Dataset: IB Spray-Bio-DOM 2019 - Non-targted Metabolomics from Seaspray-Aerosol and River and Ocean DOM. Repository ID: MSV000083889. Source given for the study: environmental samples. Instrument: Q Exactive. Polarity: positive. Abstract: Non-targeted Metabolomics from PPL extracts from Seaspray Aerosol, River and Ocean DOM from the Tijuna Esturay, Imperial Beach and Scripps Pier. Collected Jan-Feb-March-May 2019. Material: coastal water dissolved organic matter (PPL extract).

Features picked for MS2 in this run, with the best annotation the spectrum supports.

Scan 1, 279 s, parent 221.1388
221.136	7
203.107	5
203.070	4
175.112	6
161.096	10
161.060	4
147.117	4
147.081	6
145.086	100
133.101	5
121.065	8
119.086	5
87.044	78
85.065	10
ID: C10H21O5+; most likely C10H20O5 as [M+H]+. No structure assigned.
Assigned peaks: 85.065 C5H9O+; 87.044 C4H7O2+; 119.086 C9H11+; 121.065 C8H9O+; 145.086 C7H13O3+ (C3H8O2 lost); 221.136 C10H21O5+ precursor

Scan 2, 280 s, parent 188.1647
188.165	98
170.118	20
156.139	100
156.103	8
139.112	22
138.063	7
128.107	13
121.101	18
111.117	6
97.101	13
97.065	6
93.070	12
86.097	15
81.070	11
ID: C10H22NO2+; most likely C10H21NO2 as [M+H]+. No structure assigned.
Candidates for C10H21NO2 [M+H]+, with the chance of each: methyl 9-aminononanoate, COC(=O)CCCCCCCCN 26%; 10-amino-decanoic acid, NCCCCCCCCCC(=O)O 5%; something else 69%
Assigned peaks: 81.070 C6H9+; 86.097 C5H12N+; 93.070 C7H9+ (C3H13NO2 lost); 97.065 C6H9O+ (C4H13NO lost); 97.101 C7H13+ (C3H9NO2 lost); 111.117 C8H15+ (C2H7NO2 lost); 121.101 C9H13+ (CH9NO2 lost); 128.107 C7H14NO+ (C3H8O lost); 139.112 C9H15O+ (CH7NO lost); 156.139 C9H18NO+ (CH4O lost); 188.165 C10H22NO2+ precursor

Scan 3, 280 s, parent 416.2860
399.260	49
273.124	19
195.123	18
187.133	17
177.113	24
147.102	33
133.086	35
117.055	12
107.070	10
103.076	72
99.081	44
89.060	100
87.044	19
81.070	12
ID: C18H42NO9+; most likely C18H38O9 as [M+NH4]+. No structure assigned. Class: Organooxygen compounds.
Candidates for C18H38O9 [M+NH4]+, with the chance of each: COCCOCCOCCOCCOCCOCCOCCOCCOC 17%; CC(O)COC(C)COCCOCCOCCOCCOCCOCCO (in silico) 9%; COCCOCCOCCOCCOCCOCCCOCCOCCO 3%; something else 71%
Assigned peaks: 81.070 C6H9+; 87.044 C4H7O2+; 89.060 C4H9O2+; 99.081 C6H11O+; 103.076 C5H11O2+; 107.070 C4H11O3+; 117.055 C5H9O3+; 133.086 C6H13O3+; 147.102 C7H15O3+; 177.113 C8H17O4+; 187.133 C10H19O3+; 195.123 C8H19O5+; 399.260 C18H39O9+ (NH3 lost)

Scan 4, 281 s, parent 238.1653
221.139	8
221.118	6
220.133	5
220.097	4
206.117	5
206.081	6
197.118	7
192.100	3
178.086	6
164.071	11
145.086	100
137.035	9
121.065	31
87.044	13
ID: C10H24NO5+; most likely C10H20O5 as [M+NH4]+. No structure assigned.
Assigned peaks: 87.044 C4H7O2+; 121.065 C8H9O+; 145.086 C7H13O3+ (C3H11NO2 lost); 221.139 C10H21O5+ (NH3 lost)

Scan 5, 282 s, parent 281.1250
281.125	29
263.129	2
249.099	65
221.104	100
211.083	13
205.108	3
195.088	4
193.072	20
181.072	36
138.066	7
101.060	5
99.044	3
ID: C12H17N4O4+; most likely C12H16N4O4 as [M+H]+. No structure assigned. Class: Imidazopyrimidines.
Candidates for C12H16N4O4 [M+H]+, with the chance of each: methyl 4-(3,7-dimethyl-2,6-dioxopurin-1-yl)butanoate, COC(=O)CCCn1c(=O)c2c(ncn2C)n(C)c1=O (in silico) 22%; something else 78%
Assigned peaks: 101.060 C5H9O2+; 138.066 C6H8N3O+; 181.072 C7H9N4O2+; 193.072 C8H9N4O2+ (C4H8O2 lost); 211.083 C8H11N4O3+ (C4H6O lost); 221.104 C10H13N4O2+ (C2H4O2 lost); 249.099 C11H13N4O3+ (CH4O lost); 281.125 C12H17N4O4+ precursor

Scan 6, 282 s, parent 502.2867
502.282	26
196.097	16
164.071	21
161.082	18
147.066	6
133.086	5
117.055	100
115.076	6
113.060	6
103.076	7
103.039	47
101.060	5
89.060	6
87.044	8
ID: Composition C21H44NO12+; not identified further. Class: Carboxylic acids and derivatives.
Assigned peaks: 87.044 C4H7O2+; 89.060 C4H9O2+; 101.060 C5H9O2+; 103.039 C4H7O3+; 103.076 C5H11O2+; 113.060 C6H9O2+; 115.076 C6H11O2+; 117.055 C5H9O3+; 133.086 C6H13O3+; 147.066 C6H11O4+; 161.082 C7H13O4+; 164.071 C9H10NO2+; 196.097 C10H14NO3+; 502.282 C21H44NO12+ precursor

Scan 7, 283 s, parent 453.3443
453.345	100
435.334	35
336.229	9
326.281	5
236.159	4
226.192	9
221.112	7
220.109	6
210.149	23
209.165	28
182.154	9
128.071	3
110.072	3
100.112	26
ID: Composition C24H45N4O4+; not identified further. Class: Lactams.
Assigned peaks: 100.112 C6H14N+; 110.072 C5H8N3+; 128.071 C6H10NO2+; 182.154 C11H20NO+; 209.165 C12H21N2O+; 210.149 C12H20NO2+; 220.109 C11H14N3O2+; 226.192 C12H24N3O+; 326.281 C18H36N3O2+; 336.229 C18H30N3O3+; 435.334 C24H43N4O3+ (H2O lost); 453.345 C24H45N4O4+ precursor

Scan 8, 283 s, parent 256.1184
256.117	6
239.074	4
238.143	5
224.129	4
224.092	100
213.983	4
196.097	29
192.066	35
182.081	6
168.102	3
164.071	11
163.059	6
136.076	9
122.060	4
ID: C12H18NO5+; most likely C12H17NO5 as [M+H]+. No structure assigned.
Candidates for C12H17NO5 [M+H]+, with the chance of each: COC(=O)CCC1(C)C=C(CC(=O)OC)NC1=O 8%; COC(=O)C=C1CNC(=O)C1(C)CCC(=O)OC 6%; COC(=O)CCC1C(=O)NC2(C)OC(=O)CC12C 4%; something else 82%
Assigned peaks: 136.076 C8H10NO+; 164.071 C9H10NO2+ (C3H8O3 lost); 182.081 C9H12NO3+ (C3H6O2 lost); 192.066 C10H10NO3+ (C2H8O2 lost); 196.097 C10H14NO3+ (C2H4O2 lost); 224.092 C11H14NO4+ (CH4O lost); 256.117 C12H18NO5+ precursor

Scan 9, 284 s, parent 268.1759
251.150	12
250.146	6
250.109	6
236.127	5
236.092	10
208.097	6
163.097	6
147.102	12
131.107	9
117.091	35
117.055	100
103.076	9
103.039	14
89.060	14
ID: C11H26NO6+; most likely C11H22O6 as [M+NH4]+. No structure assigned. Class: Carboxylic acids and derivatives.
Assigned peaks: 89.060 C4H9O2+; 103.039 C4H7O3+; 103.076 C5H11O2+; 117.055 C5H9O3+; 117.091 C6H13O2+; 131.107 C7H15O2+; 147.102 C7H15O3+; 163.097 C7H15O4+; 251.150 C11H23O6+ (NH3 lost)

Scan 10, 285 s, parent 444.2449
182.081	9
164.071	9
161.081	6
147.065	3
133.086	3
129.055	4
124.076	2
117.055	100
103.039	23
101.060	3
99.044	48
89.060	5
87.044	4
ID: C18H38NO11+; most likely C18H34O11 as [M+NH4]+. No structure assigned. Class: Carboxylic acids and derivatives.
Candidates for C18H34O11 [M+NH4]+, with the chance of each: O=C(O)CCOCCOCCOCCOCCOCCOCCOCCC(=O)O 48%; COC(=O)COCCOCCOCCOCCOCCOCCOCC(=O)OC 10%; COC(=O)CCOCCOCCOCCOCCOCCOCCOCC(=O)O 4%; something else 38%
Assigned peaks: 87.044 C4H7O2+; 89.060 C4H9O2+; 99.044 C5H7O2+; 103.039 C4H7O3+; 117.055 C5H9O3+; 129.055 C6H9O3+; 161.081 C7H13O4+; 164.071 C9H10NO2+; 182.081 C9H12NO3+

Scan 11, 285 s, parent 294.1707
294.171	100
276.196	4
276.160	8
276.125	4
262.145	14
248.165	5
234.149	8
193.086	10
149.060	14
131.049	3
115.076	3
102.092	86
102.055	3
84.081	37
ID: Composition C16H24NO4+; not identified further.
Assigned peaks: 84.081 C5H10N+; 102.092 C5H12NO+; 149.060 C9H9O2+; 193.086 C11H13O3+; 234.149 C14H20NO2+ (C2H4O2 lost); 248.165 C15H22NO2+ (CH2O2 lost); 262.145 C15H20NO3+ (CH4O lost); 276.160 C16H22NO3+ (H2O lost); 294.171 C16H24NO4+ precursor

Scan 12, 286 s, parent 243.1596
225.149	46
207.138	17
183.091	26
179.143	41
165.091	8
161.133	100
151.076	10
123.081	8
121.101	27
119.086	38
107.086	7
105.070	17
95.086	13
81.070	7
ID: C13H23O4+; most likely C13H22O4 as [M+H]+. No structure assigned.
Assigned peaks: 81.070 C6H9+; 95.086 C7H11+; 105.070 C8H9+; 107.086 C8H11+; 119.086 C9H11+; 121.101 C9H13+; 123.081 C8H11O+; 161.133 C12H17+ (CH6O4 lost); 165.091 C10H13O2+ (C3H10O2 lost); 179.143 C12H19O+ (CH2O2 + H2O lost); 207.138 C13H19O2+ (2 H2O lost); 225.149 C13H21O3+ (H2O lost)
